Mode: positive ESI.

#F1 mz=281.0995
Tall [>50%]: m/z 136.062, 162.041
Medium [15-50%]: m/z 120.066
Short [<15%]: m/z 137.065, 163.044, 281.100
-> Likely formula C10H12N6O4 ([M+H]+, ion C10H13N6O4+). (p = 1.00). Retention time: 1.0 min.
Possible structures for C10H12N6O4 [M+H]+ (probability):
  52% 3-hydroxy-2-(7H-purin-6-ylcarbamoylamino)butanoic acid, CC(O)C(NC(=O)Nc1ncnc2nc[nH]c12)C(=O)O
  48% not listed
Fragment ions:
  120.066: C4H10NO3+
  136.062: C5H6N5+
  162.041: C6H4N5O+
  281.100: C10H13N6O4+ (precursor)

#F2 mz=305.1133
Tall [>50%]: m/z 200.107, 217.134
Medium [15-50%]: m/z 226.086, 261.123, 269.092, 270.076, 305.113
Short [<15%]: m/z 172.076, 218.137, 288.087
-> Composition C15H17N2O5+; not identified further. (p = 0.93). Retention time: 1.6 min.
Fragment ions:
  172.076: C11H10NO+
  200.107: C13H14NO+
  217.134: C13H17N2O+
  226.086: C14H12NO2+
  261.123: C14H17N2O3+
  269.092: C15H13N2O3+
  270.076: C15H12NO4+
  288.087: C15H14NO5+
  305.113: C15H17N2O5+ (precursor)

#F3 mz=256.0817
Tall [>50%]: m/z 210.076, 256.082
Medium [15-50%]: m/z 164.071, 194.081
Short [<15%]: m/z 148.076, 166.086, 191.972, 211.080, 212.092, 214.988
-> Likely formula C11H13NO6 ([M+H]+, ion C11H14NO6+). (p = 0.74). Retention time: 1.7 min.
Fragment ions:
  148.076: C9H10NO+
  164.071: C9H10NO2+
  166.086: C9H12NO2+
  194.081: C10H12NO3+
  210.076: C10H12NO4+
  212.092: C10H14NO4+
  256.082: C11H14NO6+ (precursor)

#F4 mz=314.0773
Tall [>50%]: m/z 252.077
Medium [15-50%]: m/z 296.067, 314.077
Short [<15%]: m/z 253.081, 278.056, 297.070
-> Likely formula C15H11N3O5 ([M+H]+, ion C15H12N3O5+). (p = 0.97). Retention time: 1.7 min.
Fragment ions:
  252.077: C14H10N3O2+
  278.056: C15H8N3O3+
  296.067: C15H10N3O4+
  314.077: C15H12N3O5+ (precursor)

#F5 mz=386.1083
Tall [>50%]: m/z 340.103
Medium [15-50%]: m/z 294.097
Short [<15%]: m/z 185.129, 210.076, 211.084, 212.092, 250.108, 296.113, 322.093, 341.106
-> Not annotated. Retention time: 1.7 min.

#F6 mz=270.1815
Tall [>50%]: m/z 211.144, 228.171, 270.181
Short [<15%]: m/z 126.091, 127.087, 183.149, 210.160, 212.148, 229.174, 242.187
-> Likely formula C13H23N3O3 ([M+H]+, ion C13H24N3O3+). Likely class: Carboxylic acids and derivatives. (p = 0.87). Retention time: 1.7 min.
Possible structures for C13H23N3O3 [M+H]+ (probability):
  16% CC(=O)NCCCCC1NC(=O)C(C(C)C)NC1=O (in silico)
  84% not listed
Fragment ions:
  126.091: C7H12NO+
  183.149: C10H19N2O+
  210.160: C11H20N3O+
  211.144: C11H19N2O2+
  228.171: C11H22N3O2+
  242.187: C12H24N3O2+
  270.181: C13H24N3O3+ (precursor)

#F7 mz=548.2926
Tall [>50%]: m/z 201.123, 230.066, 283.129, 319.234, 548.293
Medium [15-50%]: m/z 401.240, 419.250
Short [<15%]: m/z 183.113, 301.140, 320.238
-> Likely formula C23H41N5O10 ([M+H]+, ion C23H42N5O10+). Likely class: Carboxylic acids and derivatives. (p = 0.98). Retention time: 1.8 min.
Possible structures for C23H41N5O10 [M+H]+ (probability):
  10% NCCCCCN(O)C(=O)CCC(=O)NCCCCCN(O)C(=O)CCC(=O)NC(CCC(=O)O)C(=O)O (in silico)
  90% not listed
Fragment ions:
  183.113: C9H15N2O2+
  201.123: C9H17N2O3+
  283.129: C13H19N2O5+
  301.140: C13H21N2O6+
  319.234: C14H31N4O4+
  419.250: C18H35N4O7+
  548.293: C23H42N5O10+ (precursor)

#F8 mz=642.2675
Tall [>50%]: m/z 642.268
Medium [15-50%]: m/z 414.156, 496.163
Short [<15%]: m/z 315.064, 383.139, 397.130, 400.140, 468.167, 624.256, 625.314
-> Not annotated. Retention time: 2.0 min.

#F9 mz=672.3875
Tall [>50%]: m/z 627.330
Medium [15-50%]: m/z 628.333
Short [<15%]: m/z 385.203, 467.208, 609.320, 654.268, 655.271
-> No annotation. Retention time: 2.0 min.

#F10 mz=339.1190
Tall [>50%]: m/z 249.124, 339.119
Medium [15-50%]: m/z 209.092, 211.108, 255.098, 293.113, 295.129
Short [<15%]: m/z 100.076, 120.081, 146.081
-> Best ion formula, uncertain: C15H19N2O7+. (p = 0.86). Retention time: 2.1 min.
Fragment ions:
  100.076: C5H10NO+
  120.081: C8H10N+
  146.081: C6H12NO3+
  209.092: C10H13N2O3+
  211.108: C10H15N2O3+
  249.124: C13H17N2O3+
  255.098: C11H15N2O5+
  293.113: C14H17N2O5+
  295.129: C14H19N2O5+
  339.119: C15H19N2O7+ (precursor)

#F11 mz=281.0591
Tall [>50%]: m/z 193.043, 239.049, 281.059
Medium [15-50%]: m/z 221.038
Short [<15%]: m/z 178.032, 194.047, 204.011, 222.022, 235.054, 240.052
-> Likely formula C12H12N2O4S ([M+H]+, ion C12H13N2O4S+). Likely class: Carboxylic acids and derivatives. (p = 1.00). Retention time: 2.1 min.
Possible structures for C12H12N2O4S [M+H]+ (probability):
  16% CC(=O)NC(Cc1cc(O)c2ncsc2c1)C(=O)O (in silico)
  3% CC(=O)NC(Cc1ccc(O)c2ncsc12)C(=O)O (in silico)
  81% not listed
Fragment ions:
  178.032: C9H8NOS+
  193.043: C9H9N2OS+
  221.038: C10H9N2O2S+
  222.022: C10H8NO3S+
  235.054: C11H11N2O2S+
  239.049: C10H11N2O3S+
  281.059: C12H13N2O4S+ (precursor)

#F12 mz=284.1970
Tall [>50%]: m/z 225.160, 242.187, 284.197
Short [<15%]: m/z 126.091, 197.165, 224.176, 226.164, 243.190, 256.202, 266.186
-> Likely formula C14H25N3O3 ([M+H]+, ion C14H26N3O3+). (p = 0.73). Retention time: 2.2 min.
Possible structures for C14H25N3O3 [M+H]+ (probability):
  13% CC(=O)NCCCCC1NC(=O)C(CC(C)C)NC1=O (in silico)
  87% not listed
Fragment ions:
  126.091: C7H12NO+
  197.165: C11H21N2O+
  224.176: C12H22N3O+
  225.160: C12H21N2O2+
  242.187: C12H24N3O2+
  256.202: C13H26N3O2+
  266.186: C14H24N3O2+
  284.197: C14H26N3O3+ (precursor)

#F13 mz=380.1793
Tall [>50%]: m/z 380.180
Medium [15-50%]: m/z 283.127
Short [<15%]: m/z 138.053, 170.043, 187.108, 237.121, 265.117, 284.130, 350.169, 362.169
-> Likely formula C16H27N3O6 ([M+Na]+, ion C16H27N3NaO6+). Likely class: Carboxylic acids and derivatives. (p = 0.97). Retention time: 2.4 min.
Fragment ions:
  138.053: C5H9NNaO2+
  170.043: C5H9NNaO4+
  187.108: C8H15N2O3+
  237.121: C10H18N2NaO3+
  265.117: C11H18N2NaO4+
  283.127: C11H20N2NaO5+
  350.169: C15H25N3NaO5+
  362.169: C16H25N3NaO5+
  380.180: C16H27N3NaO6+ (precursor)

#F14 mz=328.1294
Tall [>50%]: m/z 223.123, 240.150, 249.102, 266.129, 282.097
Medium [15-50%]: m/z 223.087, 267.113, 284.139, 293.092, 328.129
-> C17H18N3O4+ fits the precursor and fragments; [M+H]+ of C17H17N3O4. Structure not assigned. Retention time: 2.5 min.
Fragment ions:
  223.087: C14H11N2O+
  223.123: C15H15N2+
  240.150: C15H18N3+
  249.102: C16H13N2O+
  266.129: C16H16N3O+
  267.113: C16H15N2O2+
  284.139: C16H18N3O2+
  293.092: C17H13N2O3+
  328.129: C17H18N3O4+ (precursor)

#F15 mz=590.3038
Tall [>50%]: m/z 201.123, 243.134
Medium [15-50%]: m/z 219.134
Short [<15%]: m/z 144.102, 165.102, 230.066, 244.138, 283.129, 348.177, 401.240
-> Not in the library, but it fragments like MFO-1 (CC(=O)N(O)CCCCCNC(=O)CCC(=O)N(O)CCCCCNC(=O)CCC(=O)N(O)CCCCC(=O)O) offset by +13.9793 = +O -H2. Likely C25H43N5O11, observed as [M+H]+. The formula is firmer than the structure. Retention time: 2.5 min.
Fragment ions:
  144.102: C7H14NO2+
  165.102: C9H13N2O+
  201.123: C9H17N2O3+
  243.134: C11H19N2O4+
  283.129: C13H19N2O5+
  348.177: C14H26N3O7+

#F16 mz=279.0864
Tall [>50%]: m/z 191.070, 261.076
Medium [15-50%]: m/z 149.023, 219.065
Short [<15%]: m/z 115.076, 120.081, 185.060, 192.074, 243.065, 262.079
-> Composition C14H15O6+; not identified further. (p = 1.00). Retention time: 2.5 min.
Fragment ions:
  115.076: C6H11O2+
  149.023: C8H5O3+
  185.060: C12H9O2+
  191.070: C11H11O3+
  219.065: C12H11O4+
  261.076: C14H13O5+

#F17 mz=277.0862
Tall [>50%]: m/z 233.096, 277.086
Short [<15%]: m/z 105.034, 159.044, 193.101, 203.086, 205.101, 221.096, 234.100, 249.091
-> Composition C18H13O3+; not identified further. (p = 1.00). Retention time: 2.6 min.
Fragment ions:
  105.034: C7H5O+
  159.044: C10H7O2+
  193.101: C15H13+
  203.086: C16H11+
  205.101: C16H13+
  221.096: C16H13O+
  233.096: C17H13O+
  249.091: C17H13O2+
  277.086: C18H13O3+ (precursor)

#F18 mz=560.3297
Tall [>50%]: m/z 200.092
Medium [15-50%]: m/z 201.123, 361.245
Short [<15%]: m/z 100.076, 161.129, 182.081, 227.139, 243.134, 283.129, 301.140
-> Likely formula C25H45N5O9 ([M+H]+, ion C25H46N5O9+). (p = 0.96). Retention time: 2.7 min.
Possible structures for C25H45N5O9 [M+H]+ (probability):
  5% CC(=O)NCCCCCN(O)C(=O)CCC(=O)NCCCCCN(O)C(=O)CCC(=O)NC(C(=O)O)C(C)C (in silico)
  5% CC(=O)NCCCCCN(O)C(=O)CCC(=O)NCCCCCN(O)C(=O)CCC(=O)NCCCCC(=O)O (in silico)
  4% CC(=O)N(O)CCCCCNC(=O)CCC(=O)N(O)CCCCCNC(=O)CCC(=O)N(O)CCCCC=O (in silico)
  86% not listed
Fragment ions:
  100.076: C5H10NO+
  161.129: C7H17N2O2+
  182.081: C9H12NO3+
  200.092: C9H14NO4+
  201.123: C9H17N2O3+
  227.139: C11H19N2O3+
  243.134: C11H19N2O4+
  283.129: C13H19N2O5+
  301.140: C13H21N2O6+
  361.245: C16H33N4O5+

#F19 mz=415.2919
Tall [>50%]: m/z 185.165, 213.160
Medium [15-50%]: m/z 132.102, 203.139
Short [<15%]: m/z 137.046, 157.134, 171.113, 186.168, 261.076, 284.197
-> Likely formula C20H38N4O5 ([M+H]+, ion C20H39N4O5+). Likely class: Polypeptides. (p = 0.99). Retention time: 2.9 min.
Possible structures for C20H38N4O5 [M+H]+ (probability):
  4% CC(C)CC(NC(=O)C(C)NC(=O)C(CC(C)C)NC(=O)C(N)C(C)C)C(=O)O
  3% CCC(C)C(N)C(=O)NC(C(=O)NC(C)C(=O)NC(CC(C)C)C(=O)O)C(C)C (in silico)
  3% CC(C)CC(N)C(=O)NC(C(=O)NC(C)C(=O)NC(CC(C)C)C(=O)O)C(C)C (in silico)
  3% CCC(C)C(N)C(=O)NC(C(=O)NC(C)C(=O)NC(C(=O)O)C(C)CC)C(C)C (in silico)
  87% not listed
Fragment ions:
  132.102: C6H14NO2+
  137.046: C5H5N4O+
  157.134: C8H17N2O+
  171.113: C8H15N2O2+
  185.165: C10H21N2O+
  203.139: C9H19N2O3+
  213.160: C11H21N2O2+
  284.197: C14H26N3O3+

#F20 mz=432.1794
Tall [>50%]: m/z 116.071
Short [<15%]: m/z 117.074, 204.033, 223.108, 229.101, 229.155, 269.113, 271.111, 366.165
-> Likely formula C18H29N3O7S ([M+H]+, ion C18H30N3O7S+). Likely class: Carboxylic acids and derivatives. (p = 0.98). Retention time: 2.9 min.
Fragment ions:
  116.071: C5H10NO2+
  223.108: C11H15N2O3+
  229.155: C11H21N2O3+
  269.113: C12H17N2O5+
  271.111: C12H19N2O3S+

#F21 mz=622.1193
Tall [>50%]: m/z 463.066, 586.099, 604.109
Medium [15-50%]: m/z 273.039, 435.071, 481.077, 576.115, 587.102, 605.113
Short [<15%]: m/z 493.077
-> Likely formula C30H23NO14 ([M+H]+, ion C30H24NO14+). (p = 0.92). Retention time: 4.3 min.
Fragment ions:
  273.039: C14H9O6+
  435.071: C23H15O9+
  463.066: C24H15O10+
  481.077: C24H17O11+
  493.077: C25H17O11+
  576.115: C29H22NO12+
  586.099: C30H20NO12+
  604.109: C30H22NO13+

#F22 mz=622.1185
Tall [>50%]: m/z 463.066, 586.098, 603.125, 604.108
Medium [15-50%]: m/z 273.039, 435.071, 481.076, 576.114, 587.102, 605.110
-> Likely formula C30H23NO14 ([M+H]+, ion C30H24NO14+). (p = 0.91). Retention time: 4.8 min.
Fragment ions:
  273.039: C14H9O6+
  435.071: C23H15O9+
  463.066: C24H15O10+
  481.076: C24H17O11+
  576.114: C29H22NO12+
  586.098: C30H20NO12+
  604.108: C30H22NO13+

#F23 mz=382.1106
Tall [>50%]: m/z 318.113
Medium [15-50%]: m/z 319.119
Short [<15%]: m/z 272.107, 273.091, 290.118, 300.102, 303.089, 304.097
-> Best ion formula, uncertain: C21H20NO4S+. (p = 0.51). Retention time: 4.9 min.
Fragment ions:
  300.102: C20H14NO2+
  304.097: C19H14NO3+
  318.113: C20H16NO3+

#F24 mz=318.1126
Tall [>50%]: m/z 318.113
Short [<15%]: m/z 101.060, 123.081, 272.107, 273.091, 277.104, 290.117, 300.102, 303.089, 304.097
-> Likely formula C20H15NO3 ([M+H]+, ion C20H16NO3+). (p = 0.97). Retention time: 4.9 min.
Fragment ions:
  272.107: C19H14NO+
  273.091: C19H13O2+
  290.117: C19H16NO2+
  300.102: C20H14NO2+
  303.089: C19H13NO3+•
  304.097: C19H14NO3+
  318.113: C20H16NO3+ (precursor)

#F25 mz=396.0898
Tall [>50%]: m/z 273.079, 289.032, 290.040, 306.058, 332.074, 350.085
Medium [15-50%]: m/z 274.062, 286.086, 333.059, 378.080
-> Best ion formula, uncertain: C21H18NO5S+. (p = 0.77). Retention time: 5.0 min.
Fragment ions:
  273.079: C18H11NO2+•
  274.062: C18H10O3+•
  286.086: C19H12NO2+
  290.040: C18H10O2S+•
  306.058: C18H12NO2S+
  332.074: C20H14NO2S+
  333.059: C20H13O3S+
  350.085: C20H16NO3S+
  378.080: C21H16NO4S+

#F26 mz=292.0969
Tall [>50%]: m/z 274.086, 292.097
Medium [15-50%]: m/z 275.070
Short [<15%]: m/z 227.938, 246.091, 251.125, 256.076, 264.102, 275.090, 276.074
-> Likely formula C18H13NO3 ([M+H]+, ion C18H14NO3+). (p = 0.84). Retention time: 6.0 min.
Fragment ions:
  246.091: C17H12NO+
  264.102: C17H14NO2+
  274.086: C18H12NO2+
  275.070: C18H11O3+
  292.097: C18H14NO3+ (precursor)

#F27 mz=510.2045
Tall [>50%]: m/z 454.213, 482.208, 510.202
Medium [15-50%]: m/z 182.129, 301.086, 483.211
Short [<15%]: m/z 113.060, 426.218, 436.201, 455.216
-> Likely formula C30H27N3O5 ([M+H]+, ion C30H28N3O5+). (p = 0.93). Retention time: 6.7 min.
Fragment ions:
  113.060: C6H9O2+
  182.129: C9H16N3O+
  301.086: C20H13O3+
  426.218: C27H28N3O2+
  436.201: C28H26N3O2+
  454.213: C28H28N3O3+
  482.208: C29H28N3O4+
  510.202: C30H28N3O5+ (precursor)

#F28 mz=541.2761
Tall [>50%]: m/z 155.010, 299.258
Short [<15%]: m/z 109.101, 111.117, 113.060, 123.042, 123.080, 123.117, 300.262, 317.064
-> Composition C24H46O11P+; not identified further. Another ion of the same compound would help confirm this. (p = 0.93). Retention time: 6.9 min.
Fragment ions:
  109.101: C8H13+
  111.117: C8H15+
  113.060: C6H9O2+
  123.080: C8H11O+
  123.117: C9H15+
  155.010: C3H8O5P+
  299.258: C18H35O3+
  317.064: C9H18O10P+

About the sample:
Species: Streptomyces sp.
MS platform: Q Exactive
Study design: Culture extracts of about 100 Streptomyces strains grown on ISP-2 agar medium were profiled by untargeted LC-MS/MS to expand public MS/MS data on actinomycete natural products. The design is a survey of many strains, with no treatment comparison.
Sample: time: 14 days; medium: ISP-2 agar; extract: methanol; material: culture extract; method: C18 reversed phase, positive mode DDA, Q Exactive
Data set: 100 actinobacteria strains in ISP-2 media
Tags: Streptomyces, Natural Products, Actinobacteria
